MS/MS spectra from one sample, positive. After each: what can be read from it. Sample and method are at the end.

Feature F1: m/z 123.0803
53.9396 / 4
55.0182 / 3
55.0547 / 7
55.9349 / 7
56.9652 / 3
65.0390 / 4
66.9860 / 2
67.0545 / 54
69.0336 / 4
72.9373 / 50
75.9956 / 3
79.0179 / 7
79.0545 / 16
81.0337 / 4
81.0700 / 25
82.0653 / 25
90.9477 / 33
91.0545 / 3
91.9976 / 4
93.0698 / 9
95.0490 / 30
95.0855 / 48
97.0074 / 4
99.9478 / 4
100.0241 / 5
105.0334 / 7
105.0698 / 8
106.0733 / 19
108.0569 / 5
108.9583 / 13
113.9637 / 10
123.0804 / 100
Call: Ion formula C8H11O+; adduct and structure open. RT = 40 s.
Fragment ions: 123.0804 precursor; 105.0698 C8H9+; 95.0855 C7H11+; 95.0490 C6H7O+; 93.0698 C7H9+; 91.0545 C7H7+; 81.0700 C6H9+; 81.0337 C5H5O+; 79.0545 C6H7+; 79.0179 C5H3O+; 69.0336 C4H5O+; 67.0545 C5H7+; 65.0390 C5H5+; 55.0547 C4H7+; 55.0182 C3H3O+

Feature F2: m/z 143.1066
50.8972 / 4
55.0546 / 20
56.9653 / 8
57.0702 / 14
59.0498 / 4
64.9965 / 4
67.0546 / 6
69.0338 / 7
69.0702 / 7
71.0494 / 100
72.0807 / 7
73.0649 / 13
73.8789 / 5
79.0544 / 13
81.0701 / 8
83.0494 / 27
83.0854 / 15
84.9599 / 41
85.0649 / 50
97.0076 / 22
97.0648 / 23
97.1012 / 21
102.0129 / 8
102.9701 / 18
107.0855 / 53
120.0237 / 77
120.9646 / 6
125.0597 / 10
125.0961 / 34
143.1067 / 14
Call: Ion formula C8H15O2+; adduct and structure open. RT = 44 s.
Fragment ions: 143.1067 precursor; 125.0961 C8H13O+; 107.0855 C8H11+; 97.1012 C7H13+; 97.0648 C6H9O+; 85.0649 C5H9O+; 83.0854 C6H11+; 83.0494 C5H7O+; 81.0701 C6H9+; 79.0544 C6H7+; 73.0649 C4H9O+; 71.0494 C4H7O+; 69.0702 C5H9+; 69.0338 C4H5O+; 67.0546 C5H7+; 59.0498 C3H7O+; 57.0702 C4H9+; 55.0546 C4H7+

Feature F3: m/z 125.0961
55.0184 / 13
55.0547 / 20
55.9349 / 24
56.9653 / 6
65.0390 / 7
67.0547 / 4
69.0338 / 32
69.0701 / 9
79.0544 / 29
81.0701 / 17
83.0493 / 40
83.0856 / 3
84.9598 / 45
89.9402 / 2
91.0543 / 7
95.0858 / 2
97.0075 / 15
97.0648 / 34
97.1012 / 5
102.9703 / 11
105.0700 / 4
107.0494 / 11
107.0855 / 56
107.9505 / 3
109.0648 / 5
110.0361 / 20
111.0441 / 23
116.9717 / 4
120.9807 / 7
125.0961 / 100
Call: Ion formula C8H13O+; adduct and structure open. RT = 44 s.
Fragment ions: 125.0961 precursor; 109.0648 C7H9O+; 107.0855 C8H11+; 97.1012 C7H13+; 97.0648 C6H9O+; 95.0858 C7H11+; 91.0543 C7H7+; 83.0856 C6H11+; 83.0493 C5H7O+; 81.0701 C6H9+; 79.0544 C6H7+; 69.0701 C5H9+; 69.0338 C4H5O+; 67.0547 C5H7+; 65.0390 C5H5+; 55.0547 C4H7+; 55.0184 C3H3O+
Structure candidates for C8H12O [M+H]+, most likely first: 2,3-Dimethyl-2-cyclohexen-1-one, CC1=C(C)C(=O)CCC1 (0.04); 2-propylcyclopent-3-en-1-one, CCCC1C=CCC1=O (0.04); 5-ethyl-4-methylcyclopent-2-en-1-one, CCC1C(=O)C=CC1C (0.03); something else (0.89)

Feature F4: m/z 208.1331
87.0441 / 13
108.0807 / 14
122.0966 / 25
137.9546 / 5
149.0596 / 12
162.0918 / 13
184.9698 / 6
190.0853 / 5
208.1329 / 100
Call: Ion formula C12H18NO2+; adduct and structure open. RT = 49 s.
Fragment ions: 208.1329 precursor; 162.0918 C10H12NO+; 149.0596 C9H9O2+; 122.0966 C8H12N+; 108.0807 C7H10N+; 87.0441 C4H7O2+

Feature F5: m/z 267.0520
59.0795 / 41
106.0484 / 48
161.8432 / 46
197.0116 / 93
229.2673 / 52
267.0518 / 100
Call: Not annotated. RT = 52 s

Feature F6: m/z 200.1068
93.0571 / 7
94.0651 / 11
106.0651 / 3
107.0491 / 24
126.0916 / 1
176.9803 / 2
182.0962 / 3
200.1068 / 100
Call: Likely formula C13H13NO ([M+H]+, ion C13H14NO+). RT = 55 s.
Fragment ions: 200.1068 precursor; 182.0962 C13H12N+; 107.0491 C7H7O+; 106.0651 C7H8N+; 94.0651 C6H8N+; 93.0571 C6H7N+•

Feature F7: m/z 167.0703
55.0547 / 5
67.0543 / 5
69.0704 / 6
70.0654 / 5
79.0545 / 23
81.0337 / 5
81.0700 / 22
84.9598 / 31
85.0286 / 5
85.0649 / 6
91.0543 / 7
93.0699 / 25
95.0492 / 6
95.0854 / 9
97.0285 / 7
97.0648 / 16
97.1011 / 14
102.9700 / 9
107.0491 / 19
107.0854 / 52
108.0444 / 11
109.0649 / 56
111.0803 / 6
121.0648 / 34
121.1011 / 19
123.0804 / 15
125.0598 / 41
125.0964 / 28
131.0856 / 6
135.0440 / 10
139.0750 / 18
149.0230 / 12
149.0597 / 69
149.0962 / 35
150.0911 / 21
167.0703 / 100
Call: Ion formula C9H11O3+; adduct and structure open. RT = 56 s.
Fragment ions: 167.0703 precursor; 149.0597 C9H9O2+; 139.0750 C8H11O2+; 135.0440 C8H7O2+; 125.0598 C7H9O2+; 123.0804 C8H11O+; 121.0648 C8H9O+; 111.0803 C7H11O+; 109.0649 C7H9O+; 107.0491 C7H7O+; 97.0648 C6H9O+; 97.0285 C5H5O2+; 95.0854 C7H11+; 95.0492 C6H7O+; 93.0699 C7H9+; 91.0543 C7H7+; 85.0649 C5H9O+; 85.0286 C4H5O2+; 81.0700 C6H9+; 81.0337 C5H5O+; 79.0545 C6H7+; 69.0704 C5H9+; 67.0543 C5H7+; 55.0547 C4H7+

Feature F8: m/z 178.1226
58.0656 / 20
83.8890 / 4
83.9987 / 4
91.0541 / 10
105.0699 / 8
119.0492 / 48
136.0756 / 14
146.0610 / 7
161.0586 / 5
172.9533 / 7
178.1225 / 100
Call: Ion formula C11H16NO+; adduct and structure open. RT = 60 s.
Fragment ions: 178.1225 precursor; 136.0756 C8H10NO+; 119.0492 C8H7O+; 105.0699 C8H9+; 91.0541 C7H7+; 58.0656 C3H8N+
Structure candidates for C11H16NO [M]+, most likely first: (2-formylphenyl)methyl-trimethylazanium, C[N+](C)(C)Cc1ccccc1C=O (0.24); trimethyl(phenacyl)azanium, C[N+](C)(C)CC(=O)c1ccccc1 (0.14); (3-formylphenyl)methyl-trimethylazanium, C[N+](C)(C)Cc1cccc(C=O)c1 (0.10); (4-formylphenyl)methyl-trimethylazanium, C[N+](C)(C)Cc1ccc(C=O)cc1 (0.06); something else (0.46)

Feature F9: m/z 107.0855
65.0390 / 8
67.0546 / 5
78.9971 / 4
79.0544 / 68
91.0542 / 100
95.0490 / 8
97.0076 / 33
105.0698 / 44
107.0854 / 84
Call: Ion formula C8H11+; adduct and structure open. RT = 61 s.
Fragment ions: 107.0854 precursor; 91.0542 C7H7+; 79.0544 C6H7+; 67.0546 C5H7+; 65.0390 C5H5+

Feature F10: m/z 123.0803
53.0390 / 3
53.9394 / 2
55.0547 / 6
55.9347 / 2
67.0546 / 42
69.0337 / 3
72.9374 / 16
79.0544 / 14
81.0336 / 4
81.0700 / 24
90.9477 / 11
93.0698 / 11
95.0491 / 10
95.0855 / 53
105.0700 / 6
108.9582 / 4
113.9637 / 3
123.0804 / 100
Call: Ion formula C8H11O+; adduct and structure open. RT = 63 s.
Fragment ions: 123.0804 precursor; 105.0700 C8H9+; 95.0855 C7H11+; 95.0491 C6H7O+; 93.0698 C7H9+; 81.0700 C6H9+; 81.0336 C5H5O+; 79.0544 C6H7+; 69.0337 C4H5O+; 67.0546 C5H7+; 55.0547 C4H7+; 53.0390 C4H5+

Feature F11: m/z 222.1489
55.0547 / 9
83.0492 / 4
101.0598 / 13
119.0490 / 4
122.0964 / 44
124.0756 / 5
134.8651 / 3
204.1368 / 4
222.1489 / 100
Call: Ion formula C13H20NO2+; adduct and structure open. RT = 66 s.
Fragment ions: 222.1489 precursor; 124.0756 C7H10NO+; 122.0964 C8H12N+; 119.0490 C8H7O+; 101.0598 C5H9O2+; 83.0492 C5H7O+; 55.0547 C4H7+

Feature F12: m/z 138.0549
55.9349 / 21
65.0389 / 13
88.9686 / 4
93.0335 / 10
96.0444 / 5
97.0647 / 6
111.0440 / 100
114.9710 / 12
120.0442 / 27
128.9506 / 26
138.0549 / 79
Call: Ion formula C7H8NO2+; adduct and structure open. RT = 68 s.
Fragment ions: 138.0549 precursor; 120.0442 C7H6NO+; 111.0440 C6H7O2+; 96.0444 C5H6NO+; 93.0335 C6H5O+; 65.0389 C5H5+

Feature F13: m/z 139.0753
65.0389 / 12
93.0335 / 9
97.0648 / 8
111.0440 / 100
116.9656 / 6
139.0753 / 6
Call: Ion formula C8H11O2+; adduct and structure open. RT = 68 s.
Fragment ions: 139.0753 precursor; 111.0440 C6H7O2+; 97.0648 C6H9O+; 93.0335 C6H5O+; 65.0389 C5H5+

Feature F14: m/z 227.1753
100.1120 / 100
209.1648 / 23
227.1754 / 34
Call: Ion formula C12H23N2O2+; adduct and structure open. RT = 69 s.
Fragment ions: 227.1754 precursor; 209.1648 C12H21N2O+; 100.1120 C6H14N+

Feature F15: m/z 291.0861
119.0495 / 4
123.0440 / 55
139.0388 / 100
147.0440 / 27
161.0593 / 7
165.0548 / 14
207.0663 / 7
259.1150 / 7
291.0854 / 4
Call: Level 2: epicatechin | C15H14O6 | [M+H]+ | Oc1cc(O)c2c(c1)OC(c1ccc(O)c(O)c1)C(O)C2 Alternative with the same formula: 3`,4,4`,5,7-Pentahydroxyflavan (Oc1cc(O)c2c(c1)OC(c1ccc(O)c(O)c1)CC2O). RT = 69 s.
Fragment ions: 291.0854 precursor; 165.0548 C9H9O3+; 161.0593 C10H9O2+; 147.0440 C9H7O2+; 139.0388 C7H7O3+; 123.0440 C7H7O2+; 119.0495 C8H7O+

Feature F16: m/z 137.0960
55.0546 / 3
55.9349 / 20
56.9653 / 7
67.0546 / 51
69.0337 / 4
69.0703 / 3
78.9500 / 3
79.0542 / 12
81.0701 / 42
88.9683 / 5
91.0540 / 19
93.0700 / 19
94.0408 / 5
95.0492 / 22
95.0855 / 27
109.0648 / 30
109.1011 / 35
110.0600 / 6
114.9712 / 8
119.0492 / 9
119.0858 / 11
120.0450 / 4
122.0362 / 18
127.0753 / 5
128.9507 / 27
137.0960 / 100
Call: Ion formula C9H13O+; adduct and structure open. RT = 76 s.
Fragment ions: 137.0960 precursor; 119.0858 C9H11+; 109.1011 C8H13+; 109.0648 C7H9O+; 95.0855 C7H11+; 95.0492 C6H7O+; 94.0408 C6H6O+•; 93.0700 C7H9+; 91.0540 C7H7+; 81.0701 C6H9+; 79.0542 C6H7+; 69.0703 C5H9+; 69.0337 C4H5O+; 67.0546 C5H7+; 55.0546 C4H7+

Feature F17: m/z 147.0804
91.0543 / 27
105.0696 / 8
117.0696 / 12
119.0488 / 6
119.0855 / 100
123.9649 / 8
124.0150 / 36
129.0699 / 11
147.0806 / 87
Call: Ion formula C10H11O+; adduct and structure open. RT = 79 s.
Fragment ions: 147.0806 precursor; 129.0699 C10H9+; 119.0855 C9H11+; 119.0488 C8H7O+; 117.0696 C9H9+; 105.0696 C8H9+; 91.0543 C7H7+

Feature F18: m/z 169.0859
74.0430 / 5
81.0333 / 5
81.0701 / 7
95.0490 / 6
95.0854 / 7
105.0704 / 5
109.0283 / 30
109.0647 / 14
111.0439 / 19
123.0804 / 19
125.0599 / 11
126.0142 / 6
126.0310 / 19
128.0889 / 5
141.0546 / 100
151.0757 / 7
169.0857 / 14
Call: Ion formula C9H13O3+; adduct and structure open. RT = 80 s.
Fragment ions: 169.0857 precursor; 151.0757 C9H11O2+; 141.0546 C7H9O3+; 126.0310 C6H6O3+•; 125.0599 C7H9O2+; 123.0804 C8H11O+; 111.0439 C6H7O2+; 109.0647 C7H9O+; 109.0283 C6H5O2+; 105.0704 C8H9+; 95.0854 C7H11+; 95.0490 C6H7O+; 81.0701 C6H9+; 81.0333 C5H5O+

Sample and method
Source given for the study: environmental samples
Acquired on: Q Exactive
Study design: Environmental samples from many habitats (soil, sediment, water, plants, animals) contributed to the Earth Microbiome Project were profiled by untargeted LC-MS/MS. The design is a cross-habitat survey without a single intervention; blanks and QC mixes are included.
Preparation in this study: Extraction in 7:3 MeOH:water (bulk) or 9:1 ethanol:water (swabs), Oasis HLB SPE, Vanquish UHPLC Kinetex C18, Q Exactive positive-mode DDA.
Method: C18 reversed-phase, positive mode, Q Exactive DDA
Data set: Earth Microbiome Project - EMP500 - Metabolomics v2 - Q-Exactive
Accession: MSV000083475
